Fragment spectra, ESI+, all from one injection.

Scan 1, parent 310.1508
- dominant, 60-100%: 310.1497 [precursor]
- major, 25-60%: 278.1237 [C11H20NO7+ (loss of CH4O)], 292.1389 [C12H22NO7+ (loss of H2O)], 130.0863 [C6H12NO2+ (loss of C6H12O6)]
- minor, 5-25%: 116.0708 [C5H10NO2+ (loss of C7H14O6)], 260.1130 [C11H18NO6+ (loss of CH6O2)], 87.0441 [C4H7O2+], 274.1281 [C12H20NO6+ (loss of 2 H2O)], 111.0442 [C6H7O2+ (loss of C6H17NO6)], 98.0602 [C5H8NO+], 85.0284 [C4H5O2+], 84.0446 [C4H6NO+], 146.0813 [C6H12NO3+ (loss of C6H12O5)], 246.0978 [C10H16NO6+ (loss of C2H8O2)], 97.0287 [C5H5O2+], 167.0336 [C8H7O4+ (loss of C4H17NO4)], 139.0390 [C7H7O3+ (loss of C5H17NO5)], 88.0757 [C4H10NO+], 121.0285 [C7H5O2+ (loss of C5H19NO6)], 242.1029 [C11H16NO5+ (loss of CH8O3)], 131.0705 [C6H11O3+ (loss of C6H13NO5)], 95.0492 [C6H7O+]
Which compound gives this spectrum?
Composition C12H24NO8+; not identified further. Estimated probability 1.00. Retention 40 s.

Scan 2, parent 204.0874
- dominant, 60-100%: 138.0551 [C7H8NO2+ (loss of CH6O3)]
- major, 25-60%: 126.0551 [C6H8NO2+ (loss of C2H6O3)], 144.0657 [C6H10NO3+ (loss of C2H4O2)]
- minor, 5-25%: 84.0446 [C4H6NO+ (loss of C4H8O4)], 134.0094, 168.0658 [C8H10NO3+ (loss of 2 H2O)], 98.0602 [C5H8NO+ (loss of C3H6O4)], 96.0445 [C5H6NO+ (loss of C3H8O4)], 186.0765 [C8H12NO4+ (loss of H2O)], 97.0286 [C5H5O2+ (loss of C3H9NO3)], 204.0862 [precursor]
- trace, 0-5%: 127.0391 [C6H7O3+ (loss of C2H7NO2)], 145.0650, 109.0283 [C6H5O2+ (loss of C2H9NO3)], 128.9512, 111.0442, 108.0446 [C6H6NO+ (loss of C2H8O4)], 81.0337 [C5H5O+ (loss of C3H9NO4)], 114.0551 [C5H8NO2+ (loss of C3H6O3)], 99.0441 [C5H7O2+ (loss of C3H7NO3)], 83.0494, 146.9618
What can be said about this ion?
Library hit: N-acetylglucosamine; C8H15NO6; [M+H-H2O]+; CC(O)=NC1C(O)OC(CO)C(O)C1O. The spectrum does not separate it from N-Acetyl-D-Mannosamine (CC(O)=NC(C=O)C(O)C(O)C(O)CO). Belongs to Organic oxygen compounds > Organooxygen compounds. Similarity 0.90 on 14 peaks. Retention 41 s.

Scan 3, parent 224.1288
- dominant, 60-100%: 224.1283 [precursor]
- major, 25-60%: 165.0548 [C9H9O3+ (loss of C3H9N)], 93.0700 [C7H9+ (loss of C5H9NO3)]
- minor, 5-25%: 121.0649 [C8H9O+ (loss of C4H9NO2)], 79.0545 [C6H7+ (loss of C6H11NO3)], 97.0286 [C5H5O2+ (loss of C7H13NO)]
- trace, 0-5%: 91.0544 [C7H7+ (loss of C5H11NO3)], 157.0499, 119.0493 [C8H7O+ (loss of C4H11NO2)], 182.9026, 85.0287 [C4H5O2+ (loss of C8H13NO)], 189.0752, 171.0650, 155.9750, 111.0440, 95.0491, 206.0814, 177.9567, 127.0390, 150.0265, 200.9720, 204.9690
Best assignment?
Composition C12H18NO3+; not identified further. Estimated probability 0.99. Retention 41 s.

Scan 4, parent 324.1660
- dominant, 60-100%: 324.1669 [precursor]
- major, 25-60%: 306.1549 [C13H24NO7+ (loss of H2O)], 130.0862 [C6H12NO2+ (loss of C7H14O6)], 292.1393 [C12H22NO7+ (loss of CH4O)]
- minor, 5-25%: 121.0285 [C7H5O2+], 144.1020 [C7H14NO2+ (loss of C6H12O6)], 181.0494, 112.0506, 288.1096, 160.0969 [C7H14NO3+ (loss of C6H12O5)], 87.0442 [C4H7O2+], 88.0761 [C4H10NO+], 274.1287 [C12H20NO6+ (loss of CH6O2)], 126.0555 [C6H8NO2+ (loss of C7H18O6)], 98.0603 [C5H8NO+], 112.0763 [C6H10NO+], 211.0611 [C10H11O5+ (loss of C3H15NO3)], 262.1673, 146.0818 [C6H12NO3+ (loss of C7H14O5)], 204.1242 [C9H18NO4+ (loss of C4H8O4)], 85.0288 [C4H5O2+], 97.0286 [C5H5O2+]
Identity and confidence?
Ion C13H26NO8+, likely [M+H]+ of C13H25NO8; structure open. Estimated probability 0.88. Retention 51 s.

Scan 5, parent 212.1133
- dominant, 60-100%: 85.0286 [C4H5O2+ (loss of C3H13NO4)], 145.0496 [C6H9O4+ (loss of CH9NO2)]
- major, 25-60%: 127.0391 [C6H7O3+ (loss of CH11NO3)], 163.0602 [C6H11O5+ (loss of CH7NO)], 194.0664, 176.0560
- minor, 5-25%: 97.0285 [C5H5O2+ (loss of C2H13NO4)], 120.0473, 99.0439 [C5H7O2+ (loss of C2H11NO4)], 91.0391 [C3H7O3+ (loss of C4H11NO3)], 180.0874 [C6H14NO5+ (loss of CH4O)], 152.0705, 126.0915
- trace, 0-5%: 109.0649, 87.0442, 171.0136, 108.0808, 81.0338, 127.0757, 159.0653, 109.0287, 126.9558
Best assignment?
Ion C7H18NO6+, likely [M+NH4]+ of C7H14O6; structure open. Class: Organooxygen compounds. Estimated probability 0.96. Retention 52 s.
Structure candidates for C7H14O6 [M+NH4]+, most likely first: Methyl beta-galactoside, COC1OC(CO)C(O)C(O)C1O 0.49 | 1-(5-hydroxy-4-methoxy-1,3-dioxan-2-yl)ethane-1,2-diol, COC1OC(C(O)CO)OCC1O 0.11 | something else 0.40

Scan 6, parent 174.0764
- dominant, 60-100%: 128.0706 [C6H10NO2+ (loss of CH2O2)], 132.0656 [C5H10NO3+ (loss of C2H2O)]
- major, 25-60%: 114.0551 [C5H8NO2+ (loss of C2H4O2)], 156.0656 [C7H10NO3+ (loss of H2O)]
- minor, 5-25%: 96.0445 [C5H6NO+ (loss of C2H6O3)], 86.0602 [C4H8NO+ (loss of C3H4O3)], 174.0763 [precursor], 142.0500 [C6H8NO3+ (loss of CH4O)], 100.0394 [C4H6NO2+ (loss of C3H6O2)], 84.0446 [C4H6NO+ (loss of C3H6O3)], 126.0550 [C6H8NO2+ (loss of CH4O2)], 88.0758 [C4H10NO+ (loss of C3H2O3)], 97.0286 [C5H5O2+ (loss of C2H7NO2)]
- trace, 0-5%: 98.0603 [C5H8NO+ (loss of C2H4O3)], 156.1385, 156.1014, 82.0289, 100.0758, 115.0392
What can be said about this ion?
Ion C7H12NO4+, likely [M+H]+ of C7H11NO4; structure open. Class: Carboxylic acids and derivatives. Estimated probability 0.99. Retention 53 s.

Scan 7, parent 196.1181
- dominant, 60-100%: 87.0442 [C4H7O2+ (loss of C3H11NO3)], 75.0444 [C3H7O2+ (loss of C4H11NO3)]
- major, 25-60%: 164.0568, 129.0546 [C6H9O3+ (loss of CH9NO2)]
- minor, 5-25%: 85.0286 [C4H5O2+ (loss of C3H13NO3)], 99.0441 [C5H7O2+ (loss of C2H11NO3)], 147.0653 [C6H11O4+ (loss of CH7NO)], 101.0597 [C5H9O2+ (loss of C2H9NO3)], 178.0860, 97.0286 [C5H5O2+ (loss of C2H13NO3)], 115.0389 [C5H7O3+ (loss of C2H11NO2)], 83.0493 [C5H7O+ (loss of C2H11NO4)], 111.0439 [C6H7O2+ (loss of CH11NO3)], 113.9637, 146.0813, 153.0407, 150.0916
- trace, 0-5%: 160.0752, 138.0913, 149.9617, 178.1222, 168.0656
What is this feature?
Ion C7H18NO5+, likely [M+NH4]+ of C7H14O5; structure open. Class: Organooxygen compounds. Estimated probability 0.95. Retention 58 s.
Structure candidates for C7H14O5 [M+NH4]+, most likely first: 2-(dimethoxymethyl)oxolane-3,4-diol, COC(OC)C1OCC(O)C1O 0.04 | 5-(hydroxymethyl)-2,4-dimethoxyoxolan-3-ol, COC1OC(CO)C(OC)C1O 0.03 | 2-(hydroxymethyl)-4,5-dimethoxyoxolan-3-ol, COC1OC(CO)C(O)C1OC 0.03 | something else 0.90

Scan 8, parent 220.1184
- dominant, 60-100%: 128.0706 [C6H10NO2+ (loss of C3H8O3)], 170.0812 [C8H12NO3+ (loss of CH6O2)], 111.0441 [C6H7O2+ (loss of C3H11NO3)]
- major, 25-60%: 113.0597 [C6H9O2+ (loss of C3H9NO3)], 85.0286 [C4H5O2+ (loss of C5H13NO3)], 188.0916 [C8H14NO4+ (loss of CH4O)], 126.0550 [C6H8NO2+ (loss of C3H10O3)]
- minor, 5-25%: 83.0494 [C5H7O+ (loss of C4H11NO4)], 84.0446 [C4H6NO+ (loss of C5H12O4)], 110.0601 [C6H8NO+ (loss of C3H10O4)], 86.0601 [C4H8NO+ (loss of C5H10O4)], 129.0548 [C6H9O3+ (loss of C3H9NO2)], 85.0650 [C5H9O+ (loss of C4H9NO4)], 152.0706 [C8H10NO2+ (loss of CH8O3)], 146.0814 [C6H12NO3+ (loss of C3H6O2)], 142.0863 [C7H12NO2+ (loss of C2H6O3)], 202.1071 [C9H16NO4+ (loss of H2O)], 82.0654 [C5H8N+ (loss of C4H10O5)], 104.0707 [C4H10NO2+ (loss of C5H8O3)], 162.0913, 125.0598 [C7H9O2+ (loss of C2H9NO3)], 100.0757 [C5H10NO+ (loss of C4H8O4)]
Best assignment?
Ion C9H18NO5+, likely [M+H]+ of C9H17NO5; structure open. Class: Organooxygen compounds. Estimated probability 0.98. Retention 60 s.

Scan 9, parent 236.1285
- dominant, 60-100%: 236.1281 [precursor]
- minor, 5-25%: 218.1177 [C13H16NO2+ (loss of H2O)]
- trace, 0-5%: 204.0870, 176.1069 [C11H14NO+ (loss of C2H4O2)], 111.0440 [C6H7O2+ (loss of C7H11NO)], 110.0600 [C6H8NO+ (loss of C7H10O2)], 190.1226 [C12H16NO+ (loss of CH2O2)], 168.0655 [C8H10NO3+ (loss of C5H8)], 128.0705 [C6H10NO2+ (loss of C7H8O)], 186.0760, 138.0548 [C7H8NO2+ (loss of C6H10O)], 201.0754, 218.0809, 86.0602 [C4H8NO+ (loss of C9H10O2)], 144.0651 [C6H10NO3+ (loss of C7H8)], 159.0653, 176.0926, 130.0498 [C5H8NO3+ (loss of C8H10)], 84.0445 [C4H6NO+ (loss of C9H12O2)], 218.0998, 149.0603 [C9H9O2+ (loss of C4H9NO)], 192.1018 [C11H14NO2+ (loss of C2H4O)]
What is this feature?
Composition C13H18NO3+; not identified further. Estimated probability 0.99. Retention 68 s.

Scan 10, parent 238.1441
- dominant, 60-100%: 238.1439 [precursor]
- major, 25-60%: 179.0703 [C10H11O3+ (loss of C3H9N)]
- minor, 5-25%: 119.0493 [C8H7O+ (loss of C5H13NO2)], 171.0652, 220.0972, 99.0441 [C5H7O2+ (loss of C8H13NO)], 91.0544 [C7H7+ (loss of C6H13NO3)], 107.0855 [C8H11+ (loss of C5H9NO3)]
- trace, 0-5%: 143.0706 [C7H11O3+ (loss of C6H9N)], 220.1319, 153.0548 [C8H9O3+ (loss of C5H11N)], 141.0548 [C7H9O3+ (loss of C6H11N)], 111.0441 [C6H7O2+ (loss of C7H13NO)], 185.0808, 117.0549 [C5H9O3+ (loss of C8H11N)], 101.0599 [C5H9O2+ (loss of C8H11NO)], 83.0492 [C5H7O+ (loss of C8H13NO2)], 87.0442 [C4H7O2+ (loss of C9H13NO)], 125.0598 [C7H9O2+ (loss of C6H11NO)], 203.0916, 221.1019, 129.0545 [C6H9O3+ (loss of C7H11N)]
What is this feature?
Composition C13H20NO3+; not identified further. Estimated probability 1.00. Retention 69 s.

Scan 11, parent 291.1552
- dominant, 60-100%: 193.0973 [C10H13N2O2+ (loss of C2H10O4)], 169.0972 [C8H13N2O2+ (loss of C4H10O4)], 179.0816 [C9H11N2O2+ (loss of C3H12O4)]
- major, 25-60%: 249.1448 [C10H21N2O5+ (loss of C2H2O)], 211.1078 [C10H15N2O3+ (loss of C2H8O3)], 137.0709 [C7H9N2O+ (loss of C5H14O5)]
- minor, 5-25%: 181.0972 [C9H13N2O2+ (loss of C3H10O4)], 88.0757 [C4H10NO+], 151.0862 [C8H11N2O+ (loss of C4H12O5)], 231.1345 [C10H19N2O4+ (loss of C2H4O2)], 259.1333
- trace, 0-5%: 274.1077, 110.0599, 213.1242, 249.1209, 152.0709, 273.1491, 273.1209, 140.0706, 111.0440, 170.0814, 86.0605
Best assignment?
Ion C12H23N2O6+, likely [M+H]+ of C12H22N2O6; structure open. Estimated probability 0.96. Retention 70 s.

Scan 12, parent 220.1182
- dominant, 60-100%: 170.0813 [C8H12NO3+ (loss of CH6O2)], 128.0707 [C6H10NO2+ (loss of C3H8O3)]
- major, 25-60%: 111.0441 [C6H7O2+ (loss of C3H11NO3)]
- minor, 5-25%: 126.0551 [C6H8NO2+ (loss of C3H10O3)], 84.0446 [C4H6NO+ (loss of C5H12O4)], 110.0602 [C6H8NO+ (loss of C3H10O4)], 188.0919 [C8H14NO4+ (loss of CH4O)], 152.0708 [C8H10NO2+ (loss of CH8O3)], 83.0494 [C5H7O+ (loss of C4H11NO4)], 156.0659 [C7H10NO3+ (loss of C2H8O2)], 114.0550 [C5H8NO2+ (loss of C4H10O3)], 82.0654 [C5H8N+ (loss of C4H10O5)], 96.0446 [C5H6NO+ (loss of C4H12O4)], 86.0602 [C4H8NO+ (loss of C5H10O4)], 98.0601 [C5H8NO+ (loss of C4H10O4)], 202.1229
- trace, 0-5%: 100.0756 [C5H10NO+ (loss of C4H8O4)], 97.0283, 138.0549, 132.1018, 99.0440, 88.0756
What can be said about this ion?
Ion C9H18NO5+, likely [M+H]+ of C9H17NO5; structure open. Class: Organooxygen compounds. Estimated probability 0.98. Retention 87 s.

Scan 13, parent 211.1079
- dominant, 60-100%: 152.0707 [C8H10NO2+ (loss of C2H5NO)]
- major, 25-60%: 211.1091 [precursor]
- minor, 5-25%: 140.0706 [C7H10NO2+ (loss of C3H5NO)]
- trace, 0-5%: 169.0970 [C8H13N2O2+ (loss of C2H2O)], 151.0868, 124.0758, 134.0600, 95.0851, 193.0992, 109.1009, 106.0646, 193.0859, 149.0601, 109.0645, 151.0752, 99.0435, 123.0803, 88.0388, 95.0484, 110.0596, 165.0912
What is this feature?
Ion C10H15N2O3+, likely [M+H]+ of C10H14N2O3; structure open. Estimated probability 0.85. Retention 89 s.

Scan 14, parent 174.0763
- dominant, 60-100%: 132.0656 [C5H10NO3+ (loss of C2H2O)]
- major, 25-60%: 100.0394 [C4H6NO2+ (loss of C3H6O2)], 142.0500 [C6H8NO3+ (loss of CH4O)], 128.0707 [C6H10NO2+ (loss of CH2O2)]
- minor, 5-25%: 114.0550 [C5H8NO2+ (loss of C2H4O2)], 96.0445 [C5H6NO+ (loss of C2H6O3)], 156.0656 [C7H10NO3+ (loss of H2O)], 174.0763 [precursor], 86.0602 [C4H8NO+ (loss of C3H4O3)]
- trace, 0-5%: 88.0758 [C4H10NO+ (loss of C3H2O3)], 82.0289, 118.0498, 118.0863
What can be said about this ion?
Ion C7H12NO4+, likely [M+H]+ of C7H11NO4; structure open. Estimated probability 0.99. Retention 90 s.

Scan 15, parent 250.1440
- dominant, 60-100%: 250.1434 [precursor]
- trace, 0-5%: 232.1338 [C14H18NO2+ (loss of H2O)], 232.0965, 126.0548 [C6H8NO2+ (loss of C8H12O)], 204.1020 [C12H14NO2+ (loss of C2H6O)], 218.1024, 190.1221 [C12H16NO+ (loss of C2H4O2)], 182.0809 [C9H12NO3+ (loss of C5H8)], 204.1378 [C13H18NO+ (loss of CH2O2)], 158.0809 [C7H12NO3+ (loss of C7H8)], 200.0912, 206.1174 [C12H16NO2+ (loss of C2H4O)], 123.0756, 176.1071 [C11H14NO+ (loss of C3H6O2)], 114.0548 [C5H8NO2+ (loss of C9H12O)], 141.0543 [C7H9O3+ (loss of C7H11N)], 132.0652 [C5H10NO3+ (loss of C9H10)], 140.0703 [C7H10NO2+ (loss of C7H10O)], 98.0601 [C5H8NO+ (loss of C9H12O2)], 111.0436 [C6H7O2+ (loss of C8H13NO)], 192.0309, 162.0908 [C10H12NO+ (loss of C4H8O2)]
Best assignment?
Composition C14H20NO3+; not identified further. Estimated probability 0.98. Retention 95 s.

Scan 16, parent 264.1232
- dominant, 60-100%: 264.1235 [precursor]
- minor, 5-25%: 246.1122 [C14H16NO3+ (loss of H2O)]
- trace, 0-5%: 218.1175 [C13H16NO2+ (loss of CH2O2)], 246.1494, 220.1332 [C13H18NO2+ (loss of CO2)], 202.1225 [C13H16NO+ (loss of CH2O3)], 138.0552 [C7H8NO2+ (loss of C7H10O2)], 200.1071 [C13H14NO+ (loss of CH2O2 + H2O)], 112.0759 [C6H10NO+ (loss of C8H8O3)], 127.0391 [C6H7O3+ (loss of C8H11NO)], 190.0861 [C11H12NO2+ (loss of C3H6O2)], 111.0440 [C6H7O2+ (loss of C8H11NO2)], 228.1022 [C14H14NO2+ (loss of 2 H2O)], 204.1023 [C12H14NO2+ (loss of C2H4O2)], 232.1181, 137.0235 [C7H5O3+ (loss of C7H13NO)], 128.0708 [C6H10NO2+ (loss of C8H8O2)], 211.0598, 83.0494 [C5H7O+ (loss of C9H11NO3)], 85.0285 [C4H5O2+ (loss of C10H13NO2)], 169.0497 [C8H9O4+ (loss of C6H9N)], 126.0550 [C6H8NO2+ (loss of C8H10O2)]
Best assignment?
Composition C14H18NO4+; not identified further. Estimated probability 1.00. Retention 98 s.

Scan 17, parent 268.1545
- dominant, 60-100%: 268.1548 [precursor]
- trace, 0-5%: 194.1173 [C11H16NO2+ (loss of C3H6O2)], 208.1321, 250.1046, 250.1453, 222.1494 [C13H20NO2+ (loss of CH2O2)], 250.0709, 232.1334 [C14H18NO2+ (loss of 2 H2O)], 148.1115 [C10H14N+ (loss of C4H8O4)], 127.0392 [C6H7O3+ (loss of C8H15NO)], 251.1033, 232.0604, 180.1015 [C10H14NO2+ (loss of C4H8O2)], 96.0812 [C6H10N+ (loss of C8H12O4)], 99.0444 [C5H7O2+ (loss of C9H15NO2)], 250.1803, 152.0708 [C8H10NO2+ (loss of C6H12O2)], 206.1172 [C12H16NO2+ (loss of C2H6O2)], 178.0859 [C10H12NO2+ (loss of C4H10O2)], 100.0757 [C5H10NO+ (loss of C9H12O3)], 201.0753, 204.1378 [C13H18NO+ (loss of CH2O2 + H2O)]
What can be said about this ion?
Composition C14H22NO4+; not identified further. Estimated probability 0.93. Retention 98 s.

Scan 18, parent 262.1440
- dominant, 60-100%: 262.1439 [precursor]
- trace, 0-5%: 244.1343 [C15H18NO2+ (loss of H2O)], 192.1016 [C11H14NO2+ (loss of C4H6O)], 216.1018 [C13H14NO2+ (loss of C2H6O)], 244.0964, 202.1234 [C13H16NO+ (loss of C2H4O2)], 146.0968 [C10H12N+ (loss of C5H8O3)], 216.1383 [C14H18NO+ (loss of CH2O2)], 198.1282 [C14H16N+ (loss of CH2O2 + H2O)], 188.1067 [C12H14NO+ (loss of C3H6O2)], 204.1020 [C12H14NO2+ (loss of C3H6O)], 126.0547 [C6H8NO2+ (loss of C9H12O)], 199.0592, 245.0925, 227.0561
What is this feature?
Composition C15H20NO3+; not identified further. Estimated probability 0.99. Retention 107 s.
Structure candidates for C15H19NO3 [M+H]+, most likely first: O=C1C=C2C(CCN3C(=O)CC4CCCCC243)CO1 0.30 | CC1=C2CC34OC3(C)CC3NC34C(C)CC2OC1=O 0.19 | something else 0.51

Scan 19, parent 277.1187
- dominant, 60-100%: 277.1193 [precursor]
- minor, 5-25%: 231.1132 [C13H15N2O2+ (loss of CH2O2)], 259.1079 [C14H15N2O3+ (loss of H2O)], 213.1026 [C13H13N2O+ (loss of CH2O2 + H2O)]
- trace, 0-5%: 157.0496 [C7H9O4+ (loss of C7H8N2)], 260.1283, 233.1283 [C13H17N2O2+ (loss of CO2)], 259.1431, 215.1185 [C13H15N2O+ (loss of CH2O3)], 260.0907, 232.0960 [C13H14NO3+ (loss of CH3NO)], 218.1175 [C13H16NO2+ (loss of CHNO2)], 214.0870 [C13H12NO2+ (loss of CH5NO2)], 131.0864 [C10H11+ (loss of C4H6N2O4)], 180.1016 [C10H14NO2+ (loss of C4H3NO2)], 83.0491 [C5H7O+ (loss of C9H10N2O3)], 188.1073 [C12H14NO+ (loss of C2H3NO3)], 186.0903, 98.0598 [C5H8NO+ (loss of C9H9NO3)], 232.1348, 216.1028 [C13H14NO2+ (loss of CH3NO2)], 217.0980 [C12H13N2O2+ (loss of C2H4O2)]
What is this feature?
Composition C14H17N2O4+; not identified further. Estimated probability 1.00. Retention 110 s.

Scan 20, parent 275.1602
- dominant, 60-100%: 139.0866 [C7H11N2O+ (loss of C5H12O4)]
- major, 25-60%: 181.0972 [C9H13N2O2+ (loss of C3H10O3)], 163.0867 [C9H11N2O+ (loss of C3H12O4)]
- minor, 5-25%: 154.0863 [C8H12NO2+ (loss of C4H11NO3)], 233.1499 [C10H21N2O4+ (loss of C2H2O)], 215.1394 [C10H19N2O3+ (loss of C2H4O2)], 183.1128 [C9H15N2O2+ (loss of C3H8O3)], 201.1236 [C9H17N2O3+ (loss of C3H6O2)]
- trace, 0-5%: 140.0705 [C7H10NO2+ (loss of C5H13NO3)], 257.1504, 225.1239, 112.0755, 113.0597
Identity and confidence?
Composition C12H23N2O5+; not identified further. Estimated probability 0.95. Retention 111 s.

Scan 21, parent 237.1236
- dominant, 60-100%: 237.1243 [precursor]
- major, 25-60%: 219.1130 [C12H15N2O2+ (loss of H2O)]
- minor, 5-25%: 192.1379
- trace, 0-5%: 191.1179 [C11H15N2O+ (loss of CH2O2)], 165.1136, 138.0552 [C7H8NO2+ (loss of C5H9NO)], 220.0971 [C12H14NO3+ (loss of NH3)], 175.1227 [C11H15N2+ (loss of CH2O3)], 119.0492 [C8H7O+ (loss of C4H10N2O2)], 219.1489, 164.0707 [C9H10NO2+ (loss of C3H7NO)], 177.1023 [C10H13N2O+ (loss of C2H4O2)], 146.0600 [C9H8NO+ (loss of C3H9NO2)], 176.1073 [C11H14NO+ (loss of CH3NO2)], 193.1335 [C11H17N2O+ (loss of CO2)], 107.0857 [C8H11+ (loss of C4H6N2O3)], 147.0803, 131.0853, 193.0969, 124.0872, 151.0867, 219.0795
Which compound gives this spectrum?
Composition C12H17N2O3+; not identified further. Estimated probability 0.93. Retention 112 s.

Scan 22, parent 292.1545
- dominant, 60-100%: 292.1548 [precursor]
- minor, 5-25%: 274.1442 [C16H20NO3+ (loss of H2O)], 96.0809 [C6H10N+ (loss of C10H12O4)]
- trace, 0-5%: 256.1339 [C16H18NO2+ (loss of 2 H2O)], 246.1493 [C15H20NO2+ (loss of CH2O2)], 228.1397, 83.0732, 275.1410, 274.1108, 228.1026 [C14H14NO2+ (loss of C2H8O2)], 192.1022, 232.1336, 246.1114, 257.0654, 211.0606, 250.1479, 176.1434, 143.0855, 239.0889, 126.0557, 119.0856, 256.0974
Best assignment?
Ion C16H22NO4+, likely [M+H]+ of C16H21NO4; structure open. Estimated probability 0.94. Retention 113 s.
Structure candidates for C16H21NO4 [M+H]+, most likely first: O=C1CC2CC3C(=O)C4(O)N5CCCC13C4(C2)C(O)CC5 0.19 | O=C1C=C2C(O)(CCCN3CCC4=CCC(O)CC423)CO1 0.12 | something else 0.69

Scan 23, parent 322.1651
- dominant, 60-100%: 322.1657 [precursor]
- trace, 0-5%: 194.1179 [C11H16NO2+ (loss of C6H8O3)], 304.0798, 304.1218, 227.0912 [C11H15O5+ (loss of C6H9N)], 304.1563, 135.0443 [C8H7O2+ (loss of C9H17NO3)], 111.0440 [C6H7O2+], 305.1162, 218.0663, 195.0647 [C10H11O4+ (loss of C7H13NO)], 151.0755 [C9H11O2+ (loss of C8H13NO3)], 155.0703 [C8H11O3+ (loss of C9H13NO2)], 276.1605 [C16H22NO3+ (loss of CH2O2)], 269.1022, 276.1245, 126.0550 [C6H8NO2+ (loss of C11H16O3)], 241.0710, 258.1137, 123.0445 [C7H7O2+ (loss of C10H17NO3)], 278.1772, 294.1389
What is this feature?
Composition C17H24NO5+; not identified further. Estimated probability 0.90. Retention 115 s.

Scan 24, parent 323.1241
- dominant, 60-100%: 323.1243 [precursor]
- major, 25-60%: 305.1133 [C15H17N2O5+ (loss of H2O)]
- minor, 5-25%: 287.1033 [C15H15N2O4+ (loss of 2 H2O)], 305.1508, 261.1264, 277.1184 [C14H17N2O4+ (loss of CH2O2)], 306.0972 [C15H16NO6+ (loss of NH3)], 122.0601 [C7H8NO+], 259.1077 [C14H15N2O3+ (loss of CH2O2 + H2O)]
- trace, 0-5%: 278.1026 [C14H16NO5+ (loss of CH3NO)], 279.1349 [C14H19N2O4+ (loss of CO2)], 305.0786, 217.1341 [C13H17N2O+ (loss of C2H2O5)], 233.1272, 234.1126 [C13H16NO3+ (loss of C2H3NO3)], 243.1133 [C14H15N2O2+ (loss of CH4O4)], 99.0442 [C5H7O2+], 216.1023 [C13H14NO2+ (loss of C2H5NO4)], 263.1021 [C13H15N2O4+ (loss of C2H4O2)], 164.0713 [C9H10NO2+ (loss of C6H9NO4)], 93.0700 [C7H9+], 261.1611
Identity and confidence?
Composition C15H19N2O6+; not identified further. Estimated probability 0.99. Retention 118 s.

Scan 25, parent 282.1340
- dominant, 60-100%: 282.1347 [precursor]
- major, 25-60%: 236.1283 [C13H18NO3+ (loss of CH2O2)]
- minor, 5-25%: 88.0396 [C3H6NO2+ (loss of C11H14O3)], 246.1324, 178.0867 [C10H12NO2+ (loss of C4H8O3)], 224.0919 [C11H14NO4+ (loss of C3H6O)], 194.1178 [C11H16NO2+ (loss of C3H4O3)], 264.1231 [C14H18NO4+ (loss of H2O)], 264.0841, 151.0754 [C9H11O2+ (loss of C5H9NO3)], 170.0818 [C8H12NO3+ (loss of C6H8O2)], 264.1606, 149.0958 [C10H13O+ (loss of C4H7NO4)], 191.1066 [C12H15O2+ (loss of C2H5NO3)], 176.1071 [C11H14NO+ (loss of C3H6O4)], 240.1234 [C12H18NO4+ (loss of C2H2O)]
- trace, 0-5%: 218.0817 [C12H12NO3+ (loss of C2H8O2)], 265.1165, 222.1491, 160.0759 [C10H10NO+ (loss of C4H10O4)], 218.1178 [C13H16NO2+ (loss of CH2O2 + H2O)], 93.0697 [C7H9+ (loss of C7H11NO5)]
Identity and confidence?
Ion C14H20NO5+, likely [M+H]+ of C14H19NO5; structure open. Estimated probability 0.93. Retention 122 s.

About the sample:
Source given for the study: environmental samples
Acquired on: Q Exactive
Preparation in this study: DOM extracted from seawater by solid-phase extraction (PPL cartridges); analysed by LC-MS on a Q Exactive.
Sample metadata: material: coral reef seawater dissolved organic matter; extract: solid-phase extraction (PPL); method: Q Exactive LC-MS; setting: coral reef
Title: DOM - Curacao Coral Reef
Tags: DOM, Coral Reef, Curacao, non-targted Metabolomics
